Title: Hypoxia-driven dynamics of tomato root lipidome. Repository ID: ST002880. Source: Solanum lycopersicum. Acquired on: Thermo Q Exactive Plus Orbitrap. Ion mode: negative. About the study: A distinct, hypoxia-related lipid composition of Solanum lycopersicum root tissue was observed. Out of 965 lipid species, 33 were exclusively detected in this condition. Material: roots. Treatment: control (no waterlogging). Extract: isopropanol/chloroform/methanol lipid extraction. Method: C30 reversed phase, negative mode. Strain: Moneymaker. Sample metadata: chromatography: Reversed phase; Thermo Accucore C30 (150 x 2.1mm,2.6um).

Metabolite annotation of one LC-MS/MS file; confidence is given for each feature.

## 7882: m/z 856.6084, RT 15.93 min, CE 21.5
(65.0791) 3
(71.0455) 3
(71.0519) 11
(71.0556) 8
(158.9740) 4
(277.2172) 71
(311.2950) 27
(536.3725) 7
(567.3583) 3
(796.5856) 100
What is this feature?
[M+HCOO]- of PC 18:3_20:0, C46H86NO8P (rule-based lipid annotation).
Fragment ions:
- 277.2172: C18H29O2-
- 311.2950: C20H39O2-
- 536.3725: C27H55NO7P-
- 796.5856: C45H83NO8P- (C2H4O2 lost)

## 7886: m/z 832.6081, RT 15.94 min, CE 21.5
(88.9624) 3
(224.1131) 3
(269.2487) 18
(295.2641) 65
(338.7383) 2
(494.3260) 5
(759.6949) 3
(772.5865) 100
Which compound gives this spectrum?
Head-group and chain ions give phosphatidylcholine: PC 17:0_19:1, C44H86NO8P, [M+HCOO]-. Chain lengths come from the fragments; sn-positions and double-bond positions are open.
Fragment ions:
- 269.2487: C17H33O2-
- 295.2641: C19H35O2-
- 494.3260: C24H49NO7P-
- 772.5865: C43H83NO8P- (C2H4O2 lost)

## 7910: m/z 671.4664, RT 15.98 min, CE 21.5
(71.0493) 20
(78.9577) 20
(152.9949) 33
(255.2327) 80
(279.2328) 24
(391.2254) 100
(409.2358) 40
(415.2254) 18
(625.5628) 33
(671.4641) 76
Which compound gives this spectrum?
Level 3: PA 16:0_18:2 | C37H69O8P | [M-H]-.
Fragment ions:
- 71.0493: C4H7O-
- 152.9949: C3H6O5P-
- 255.2327: C16H31O2-
- 279.2328: C18H31O2-
- 391.2254: C19H36O6P-
- 409.2358: C19H38O7P-
- 415.2254: C21H36O6P-
- 671.4641: precursor

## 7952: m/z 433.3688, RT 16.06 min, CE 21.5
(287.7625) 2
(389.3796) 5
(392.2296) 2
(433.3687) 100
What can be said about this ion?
Composition C28H49O3-; not identified further.
Fragment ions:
- 389.3796: C27H49O- (CO2 lost)
- 433.3687: precursor

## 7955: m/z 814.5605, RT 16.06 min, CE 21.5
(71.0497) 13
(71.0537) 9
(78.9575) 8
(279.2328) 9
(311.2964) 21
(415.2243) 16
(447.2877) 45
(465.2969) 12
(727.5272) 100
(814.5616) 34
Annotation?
Lipid: PS 18:2_20:0 (C44H82NO10P, [M-H]-).
Fragment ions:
- 71.0497: C4H7O-
- 279.2328: C18H31O2-
- 415.2243: C21H36O6P-
- 447.2877: C23H44O6P-
- 465.2969: C23H46O7P-
- 727.5272: C41H76O8P- (C3H5NO2 lost)
- 814.5616: precursor

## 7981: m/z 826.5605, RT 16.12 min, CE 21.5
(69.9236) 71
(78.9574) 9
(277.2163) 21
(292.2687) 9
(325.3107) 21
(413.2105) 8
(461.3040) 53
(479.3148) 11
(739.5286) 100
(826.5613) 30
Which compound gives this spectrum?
PS 18:3_21:0, C45H82NO10P, [M-H]-; phosphatidylserine by its class-specific fragments.
Fragment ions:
- 277.2163: C18H29O2-
- 325.3107: C21H41O2-
- 413.2105: C21H34O6P-
- 461.3040: C24H46O6P-
- 479.3148: C24H48O7P-
- 739.5286: C42H76O8P- (C3H5NO2 lost)
- 826.5613: precursor

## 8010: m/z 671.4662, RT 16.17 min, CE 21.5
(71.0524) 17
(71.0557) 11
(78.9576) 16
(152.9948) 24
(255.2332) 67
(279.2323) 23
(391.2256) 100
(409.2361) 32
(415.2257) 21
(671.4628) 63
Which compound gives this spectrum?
Head-group and chain ions give phosphatidic acid: PA 16:0_18:2, C37H69O8P, [M-H]-.
Fragment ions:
- 152.9948: C3H6O5P-
- 255.2332: C16H31O2-
- 279.2323: C18H31O2-
- 391.2256: C19H36O6P-
- 409.2361: C19H38O7P-
- 415.2257: C21H36O6P-
- 671.4628: precursor

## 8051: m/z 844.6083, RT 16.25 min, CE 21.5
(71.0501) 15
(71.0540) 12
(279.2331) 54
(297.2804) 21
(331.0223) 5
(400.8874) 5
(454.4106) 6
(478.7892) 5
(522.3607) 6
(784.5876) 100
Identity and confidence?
Fragments are those of a phosphatidylcholine. Mass fits PC 18:2_19:0, C45H86NO8P, as [M+HCOO]-.
Fragment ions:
- 71.0501: C4H7O-
- 279.2331: C18H31O2-
- 297.2804: C19H37O2-
- 331.0223: C12H12O9P-
- 784.5876: C44H83NO8P- (C2H4O2 lost)

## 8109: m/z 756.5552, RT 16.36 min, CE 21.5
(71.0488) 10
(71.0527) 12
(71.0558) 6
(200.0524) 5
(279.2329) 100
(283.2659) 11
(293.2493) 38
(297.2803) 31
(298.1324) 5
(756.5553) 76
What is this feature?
Composition C42H79NO8P-; not identified further. Likely class: Glycerophospholipids.
Fragment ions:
- 279.2329: C18H31O2-
- 293.2493: C19H33O2-
- 297.2803: C19H37O2-
- 756.5553: precursor

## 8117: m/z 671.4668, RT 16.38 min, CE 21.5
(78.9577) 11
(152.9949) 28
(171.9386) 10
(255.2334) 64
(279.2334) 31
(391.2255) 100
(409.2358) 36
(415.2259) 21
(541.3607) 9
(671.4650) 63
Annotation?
phosphatidic acid; PA 16:0_18:2; C37H69O8P; [M-H]-.
Fragment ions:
- 152.9949: C3H6O5P-
- 255.2334: C16H31O2-
- 279.2334: C18H31O2-
- 391.2255: C19H36O6P-
- 409.2358: C19H38O7P-
- 415.2259: C21H36O6P-
- 671.4650: precursor

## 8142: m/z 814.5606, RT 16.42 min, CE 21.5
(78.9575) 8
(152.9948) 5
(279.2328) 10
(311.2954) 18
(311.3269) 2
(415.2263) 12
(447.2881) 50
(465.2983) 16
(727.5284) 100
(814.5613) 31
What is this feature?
Ion C44H81NO10P-, likely [M-H]- of C44H82NO10P; structure open. Likely class: Glycerophospholipids.
Fragment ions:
- 152.9948: C3H6O5P-
- 279.2328: C18H31O2-
- 311.2954: C20H39O2-
- 415.2263: C21H36O6P-
- 447.2881: C23H44O6P-
- 465.2983: C23H46O7P-
- 727.5284: C41H76O8P- (C3H5NO2 lost)
- 814.5613: precursor

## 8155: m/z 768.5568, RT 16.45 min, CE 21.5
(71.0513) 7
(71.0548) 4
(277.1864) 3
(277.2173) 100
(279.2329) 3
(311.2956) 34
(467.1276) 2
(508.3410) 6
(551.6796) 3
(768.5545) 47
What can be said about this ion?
Ion C43H79NO8P-, likely [M-H]- of C43H80NO8P; structure open. Likely class: Glycerophospholipids.
Fragment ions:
- 277.2173: C18H29O2-
- 311.2956: C20H39O2-
- 508.3410: C25H51NO7P-
- 768.5545: precursor

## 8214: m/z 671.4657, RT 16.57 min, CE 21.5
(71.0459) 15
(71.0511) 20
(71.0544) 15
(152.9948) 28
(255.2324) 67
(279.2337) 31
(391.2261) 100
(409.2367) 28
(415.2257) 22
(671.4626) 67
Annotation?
Fragments are those of a phosphatidic acid. Mass fits PA 16:0_18:2, C37H69O8P, as [M-H]-. Chain lengths come from the fragments; sn-positions and double-bond positions are open.
Fragment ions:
- 71.0511: C4H7O-
- 152.9948: C3H6O5P-
- 255.2324: C16H31O2-
- 279.2337: C18H31O2-
- 391.2261: C19H36O6P-
- 409.2367: C19H38O7P-
- 415.2257: C21H36O6P-
- 671.4626: precursor

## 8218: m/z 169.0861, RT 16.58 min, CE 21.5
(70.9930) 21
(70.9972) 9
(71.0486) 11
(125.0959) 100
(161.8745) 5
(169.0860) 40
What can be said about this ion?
No annotation.

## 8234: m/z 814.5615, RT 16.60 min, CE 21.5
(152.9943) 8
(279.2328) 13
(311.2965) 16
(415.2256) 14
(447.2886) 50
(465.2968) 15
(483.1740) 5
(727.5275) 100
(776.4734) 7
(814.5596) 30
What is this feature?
Composition C44H81NO10P-; not identified further. Likely class: Glycerophospholipids.
Fragment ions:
- 279.2328: C18H31O2-
- 415.2256: C21H36O6P-
- 447.2886: C23H44O6P-
- 727.5275: C41H76O8P- (C3H5NO2 lost)
- 814.5596: precursor

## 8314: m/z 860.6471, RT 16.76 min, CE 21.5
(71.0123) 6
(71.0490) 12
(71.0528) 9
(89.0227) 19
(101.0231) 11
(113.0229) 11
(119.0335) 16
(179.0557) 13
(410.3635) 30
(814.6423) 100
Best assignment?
Composition C47H90NO12-; not identified further. Likely class: Sphingolipids.
Fragment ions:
- 179.0557: C6H11O6-
- 410.3635: C25H48NO3-
- 814.6423: C46H88NO10- (CH2O2 lost)

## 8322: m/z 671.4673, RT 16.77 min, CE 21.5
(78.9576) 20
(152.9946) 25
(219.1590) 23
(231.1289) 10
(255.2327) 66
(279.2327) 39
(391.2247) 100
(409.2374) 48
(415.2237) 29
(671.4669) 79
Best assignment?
[M-H]- of PA 16:0_18:2, C37H69O8P (rule-based lipid annotation).
Fragment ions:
- 255.2327: C16H31O2-
- 279.2327: C18H31O2-
- 391.2247: C19H36O6P-
- 671.4669: precursor

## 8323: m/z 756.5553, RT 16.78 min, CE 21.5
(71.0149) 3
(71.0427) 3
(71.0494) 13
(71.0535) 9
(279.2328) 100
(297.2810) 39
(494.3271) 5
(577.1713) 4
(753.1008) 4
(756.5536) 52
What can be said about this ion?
Composition C42H79NO8P-; not identified further. Likely class: Glycerophospholipids.
Fragment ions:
- 71.0494: C4H7O-
- 279.2328: C18H31O2-
- 756.5536: precursor

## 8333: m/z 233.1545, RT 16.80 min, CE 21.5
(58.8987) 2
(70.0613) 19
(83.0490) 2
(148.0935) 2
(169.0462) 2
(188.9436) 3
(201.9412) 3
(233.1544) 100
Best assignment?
Unassigned.

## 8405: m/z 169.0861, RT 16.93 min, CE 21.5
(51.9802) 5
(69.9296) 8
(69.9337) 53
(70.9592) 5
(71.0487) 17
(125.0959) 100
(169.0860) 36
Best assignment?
Not annotated.

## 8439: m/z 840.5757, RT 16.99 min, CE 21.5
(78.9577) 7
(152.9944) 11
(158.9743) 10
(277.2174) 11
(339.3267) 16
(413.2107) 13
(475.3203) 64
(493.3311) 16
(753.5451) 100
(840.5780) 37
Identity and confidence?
Ion C46H83NO10P-, likely [M-H]- of C46H84NO10P; structure open.
Fragment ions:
- 277.2174: C18H29O2-
- 339.3267: C22H43O2-
- 475.3203: C25H48O6P-
- 493.3311: C28H48NO4P-•
- 753.5451: C43H78O8P- (C3H5NO2 lost)
- 840.5780: precursor

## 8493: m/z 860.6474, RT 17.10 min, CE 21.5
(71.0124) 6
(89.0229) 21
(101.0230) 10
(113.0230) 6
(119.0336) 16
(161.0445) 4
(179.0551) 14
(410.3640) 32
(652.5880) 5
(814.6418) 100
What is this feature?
Composition C47H90NO12-; not identified further. Likely class: Sphingolipids.
Fragment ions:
- 161.0445: C6H9O5-
- 179.0551: C6H11O6-
- 410.3640: C25H48NO3-
- 652.5880: C40H78NO5-
- 814.6418: C46H88NO10- (CH2O2 lost)

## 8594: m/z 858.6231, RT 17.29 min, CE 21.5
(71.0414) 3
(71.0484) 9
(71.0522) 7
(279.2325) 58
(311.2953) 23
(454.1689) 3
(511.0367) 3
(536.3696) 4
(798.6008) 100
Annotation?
Fragments are those of a phosphatidylcholine. Mass fits PC 18:2_20:0, C46H88NO8P, as [M+HCOO]-.
Fragment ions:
- 279.2325: C18H31O2-
- 311.2953: C20H39O2-
- 798.6008: C45H85NO8P- (C2H4O2 lost)

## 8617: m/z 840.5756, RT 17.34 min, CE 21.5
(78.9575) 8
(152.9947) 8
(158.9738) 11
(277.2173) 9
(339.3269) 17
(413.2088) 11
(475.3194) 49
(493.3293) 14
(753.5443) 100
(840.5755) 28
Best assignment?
Ion C46H83NO10P-, likely [M-H]- of C46H84NO10P; structure open. Likely class: Glycerophospholipids.
Fragment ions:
- 277.2173: C18H29O2-
- 339.3269: C22H43O2-
- 413.2088: C21H34O6P-
- 475.3194: C25H48O6P-
- 493.3293: C25H50O7P-
- 753.5443: C43H78O8P- (C3H5NO2 lost)
- 840.5755: precursor

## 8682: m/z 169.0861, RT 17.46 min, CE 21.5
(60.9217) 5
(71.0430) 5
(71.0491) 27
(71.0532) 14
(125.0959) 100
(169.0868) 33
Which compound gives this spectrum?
Unassigned.

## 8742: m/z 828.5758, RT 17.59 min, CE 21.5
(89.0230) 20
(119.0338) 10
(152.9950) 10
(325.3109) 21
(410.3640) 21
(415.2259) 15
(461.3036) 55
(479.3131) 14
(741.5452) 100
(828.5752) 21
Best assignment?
PS 39:2, C45H84NO10P, [M-H]-; phosphatidylserine by its class-specific fragments.
Fragment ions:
- 152.9950: C3H6O5P-
- 325.3109: C21H41O2-
- 410.3640: C25H48NO3-
- 415.2259: C21H36O6P-
- 461.3036: C24H46O6P-
- 479.3131: C24H48O7P-
- 741.5452: C42H78O8P- (C3H5NO2 lost)
- 828.5752: precursor

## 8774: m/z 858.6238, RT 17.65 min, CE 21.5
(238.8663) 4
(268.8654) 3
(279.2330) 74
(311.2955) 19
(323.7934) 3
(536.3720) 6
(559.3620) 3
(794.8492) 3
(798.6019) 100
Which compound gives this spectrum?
Lipid: PC 18:2_20:0 (C46H88NO8P, [M+HCOO]-).
Fragment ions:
- 279.2330: C18H31O2-
- 311.2955: C20H39O2-
- 536.3720: C27H55NO7P-
- 798.6019: C45H85NO8P- (C2H4O2 lost)

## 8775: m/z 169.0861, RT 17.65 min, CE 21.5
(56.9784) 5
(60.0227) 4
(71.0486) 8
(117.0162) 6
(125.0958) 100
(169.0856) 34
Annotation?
No confident match or formula.

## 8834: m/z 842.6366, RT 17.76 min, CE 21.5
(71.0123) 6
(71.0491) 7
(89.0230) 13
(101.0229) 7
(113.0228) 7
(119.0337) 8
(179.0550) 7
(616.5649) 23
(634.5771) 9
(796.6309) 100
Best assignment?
Composition C47H88NO11-; not identified further. Likely class: Sphingolipids.
Fragment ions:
- 179.0550: C6H11O6-
- 634.5771: C40H76NO4-
- 796.6309: C46H86NO9- (CH2O2 lost)

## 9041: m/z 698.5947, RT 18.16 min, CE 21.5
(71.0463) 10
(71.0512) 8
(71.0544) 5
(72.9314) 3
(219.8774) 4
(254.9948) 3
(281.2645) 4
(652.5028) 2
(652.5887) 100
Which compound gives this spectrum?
Composition C41H80NO7-; not identified further.
Fragment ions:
- 71.0512: C4H7O-
- 652.5887: C40H78NO5- (CH2O2 lost)

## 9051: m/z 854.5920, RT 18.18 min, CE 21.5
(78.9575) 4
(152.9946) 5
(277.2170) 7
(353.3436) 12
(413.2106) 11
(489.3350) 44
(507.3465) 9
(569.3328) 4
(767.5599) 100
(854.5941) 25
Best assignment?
Ion C47H85NO10P-, likely [M-H]- of C47H86NO10P; structure open. Likely class: Glycerophospholipids.
Fragment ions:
- 277.2170: C18H29O2-
- 413.2106: C21H34O6P-
- 489.3350: C26H50O6P-
- 507.3465: C26H52O7P-
- 767.5599: C44H80O8P- (C3H5NO2 lost)
- 854.5941: precursor

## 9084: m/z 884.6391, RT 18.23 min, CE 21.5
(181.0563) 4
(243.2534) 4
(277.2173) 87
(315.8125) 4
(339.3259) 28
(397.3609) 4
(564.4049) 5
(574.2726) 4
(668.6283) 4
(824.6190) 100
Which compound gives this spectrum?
Lipid: PC 18:3_22:0 (C48H90NO8P, [M+HCOO]-).
Fragment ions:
- 277.2173: C18H29O2-
- 339.3259: C22H43O2-
- 824.6190: C47H87NO8P- (C2H4O2 lost)

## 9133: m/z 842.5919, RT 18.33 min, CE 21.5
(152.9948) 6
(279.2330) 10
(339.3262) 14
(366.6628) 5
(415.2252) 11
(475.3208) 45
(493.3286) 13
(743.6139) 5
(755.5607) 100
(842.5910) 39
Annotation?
Ion C46H85NO10P-, likely [M-H]- of C46H86NO10P; structure open. Likely class: Glycerophospholipids.
Fragment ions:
- 152.9948: C3H6O5P-
- 279.2330: C18H31O2-
- 339.3262: C22H43O2-
- 415.2252: C21H36O6P-
- 475.3208: C28H46NO3P-•
- 493.3286: C25H50O7P-
- 755.5607: C43H80O8P- (C3H5NO2 lost)
- 842.5910: precursor

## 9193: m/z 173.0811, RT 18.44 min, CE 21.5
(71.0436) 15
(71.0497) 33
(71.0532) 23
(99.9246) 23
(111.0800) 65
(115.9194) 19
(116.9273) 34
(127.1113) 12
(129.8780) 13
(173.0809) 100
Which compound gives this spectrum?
No annotation.

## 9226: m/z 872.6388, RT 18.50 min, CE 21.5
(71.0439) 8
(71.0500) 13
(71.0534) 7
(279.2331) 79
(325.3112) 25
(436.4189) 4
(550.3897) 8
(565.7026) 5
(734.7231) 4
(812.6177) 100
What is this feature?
PC 18:2_21:0, C47H90NO8P, [M+HCOO]-; phosphatidylcholine by its class-specific fragments.
Fragment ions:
- 71.0500: C4H7O-
- 279.2331: C18H31O2-
- 325.3112: C21H41O2-
- 812.6177: C46H87NO8P- (C2H4O2 lost)

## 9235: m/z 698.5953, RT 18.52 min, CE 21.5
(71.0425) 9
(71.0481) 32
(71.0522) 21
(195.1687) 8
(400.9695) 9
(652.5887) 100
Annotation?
Composition C41H80NO7-; not identified further. Likely class: Sphingolipids.
Fragment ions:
- 652.5887: C40H78NO5- (CH2O2 lost)

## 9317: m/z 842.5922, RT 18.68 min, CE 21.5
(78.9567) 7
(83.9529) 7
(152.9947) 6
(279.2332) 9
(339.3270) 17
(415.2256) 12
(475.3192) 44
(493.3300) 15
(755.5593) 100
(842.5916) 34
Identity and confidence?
Ion C46H85NO10P-, likely [M-H]- of C46H86NO10P; structure open. Likely class: Glycerophospholipids.
Fragment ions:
- 152.9947: C3H6O5P-
- 279.2332: C18H31O2-
- 339.3270: C22H43O2-
- 415.2256: C21H36O6P-
- 475.3192: C25H48O6P-
- 493.3300: C25H50O7P-
- 755.5593: C43H80O8P- (C3H5NO2 lost)
- 842.5916: precursor

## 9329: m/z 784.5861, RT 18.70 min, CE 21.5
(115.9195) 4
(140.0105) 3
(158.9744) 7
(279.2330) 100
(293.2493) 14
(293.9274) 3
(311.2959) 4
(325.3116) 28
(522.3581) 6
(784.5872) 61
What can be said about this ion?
Level 3: PE 18:2_21:0 | C44H84NO8P | [M-H]-.
Fragment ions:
- 279.2330: C18H31O2-
- 293.2493: C19H33O2-
- 325.3116: C21H41O2-
- 784.5872: precursor
